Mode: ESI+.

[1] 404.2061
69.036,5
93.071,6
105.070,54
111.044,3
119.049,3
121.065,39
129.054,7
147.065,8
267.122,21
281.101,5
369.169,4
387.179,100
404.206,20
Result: Ion C22H30NO6+, likely [M+NH4]+ of C22H26O6; structure open. RT 38 s.
Annotated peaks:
- 105.070 C8H9+
- 121.065 C8H9O+
- 129.054 C6H9O3+
- 147.065 C6H11O4+
- 267.122 C14H19O5+ loss of C8H11NO
- 281.101 C14H17O6+ loss of C8H13N
- 369.169 C22H25O5+ loss of H2O + NH3
- 387.179 C22H27O6+ loss of NH3
- 404.206 precursor
Candidates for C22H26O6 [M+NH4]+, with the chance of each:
- Cc1ccc(C2OC3COC(c4ccc(C)cc4)OC3C(C(O)CO)O2)cc1 0.47
- Cc1cccc(C2OC3COC(c4cccc(C)c4)OC3C(C(O)CO)O2)c1 0.06
- Cc1ccccc1C1OC2COC(c3ccccc3C)OC2C(C(O)CO)O1 0.05
- Cc1ccc(C2OCC(C3OC(c4ccc(C)cc4)OC3C(O)CO)O2)cc1 0.04
- something else 0.38

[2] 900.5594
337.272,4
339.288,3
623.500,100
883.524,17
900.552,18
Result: Lipid: PI 38:6 (C47H79O13P, [M+NH4]+). Sum composition; the individual chains are not resolved. RT 303 s.
Annotated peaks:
- 623.500 C34H72O7P+
- 900.552 precursor

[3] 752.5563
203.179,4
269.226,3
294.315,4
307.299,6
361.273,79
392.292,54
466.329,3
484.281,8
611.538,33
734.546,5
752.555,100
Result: [M+H]+ of PE O-38:5, C43H78NO7P. RT 439 s.
Annotated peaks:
- 203.179 C15H23+
- 269.226 C20H29+
- 294.315 C20H40N+
- 307.299 C21H39O+
- 361.273 C23H37O3+
- 392.292 C20H43NO4P+
- 484.281 C25H43NO6P+
- 611.538 C41H71O3+ loss of C2H8NO4P
- 734.546 C43H77NO6P+ loss of H2O
- 752.555 precursor

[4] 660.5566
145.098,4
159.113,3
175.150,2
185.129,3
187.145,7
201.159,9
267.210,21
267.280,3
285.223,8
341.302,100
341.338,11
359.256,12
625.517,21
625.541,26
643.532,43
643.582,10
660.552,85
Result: Formula only (level 4): ion C41H74NO5+; adduct uncertain. RT 473 s.
Annotated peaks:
- 267.210 C20H27+
- 285.223 C20H29O+
- 625.517 C41H69O4+ loss of H2O + NH3
- 625.541 C41H71NO3+•
- 643.532 C41H71O5+ loss of NH3
- 660.552 precursor

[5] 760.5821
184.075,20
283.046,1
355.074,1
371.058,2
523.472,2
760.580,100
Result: [M+H]+ of PC 34:1, C42H82NO8P (rule-based lipid annotation). Sum composition; the individual chains are not resolved. RT 588 s.
Annotated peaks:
- 523.472 C33H63O4+
- 760.580 precursor

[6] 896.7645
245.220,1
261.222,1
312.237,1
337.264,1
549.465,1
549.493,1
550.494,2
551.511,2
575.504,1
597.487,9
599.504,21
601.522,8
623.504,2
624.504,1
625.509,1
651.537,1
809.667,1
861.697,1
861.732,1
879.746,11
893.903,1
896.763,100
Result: [M+NH4]+ of TG 54:6, C57H98O6 (rule-based lipid annotation). RT 609 s.
Annotated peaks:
- 261.222 C18H29O+
- 575.504 C37H67O4+
- 597.487 C39H65O4+
- 599.504 C39H67O4+
- 601.522 C39H69O4+
- 623.504 C41H67O4+
- 879.746 C57H99O6+ loss of NH3
- 896.763 precursor

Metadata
Organism: Mus musculus
This injection: material: Retina; genotype: db/m control; method: positive ion mode; health: control
Dataset: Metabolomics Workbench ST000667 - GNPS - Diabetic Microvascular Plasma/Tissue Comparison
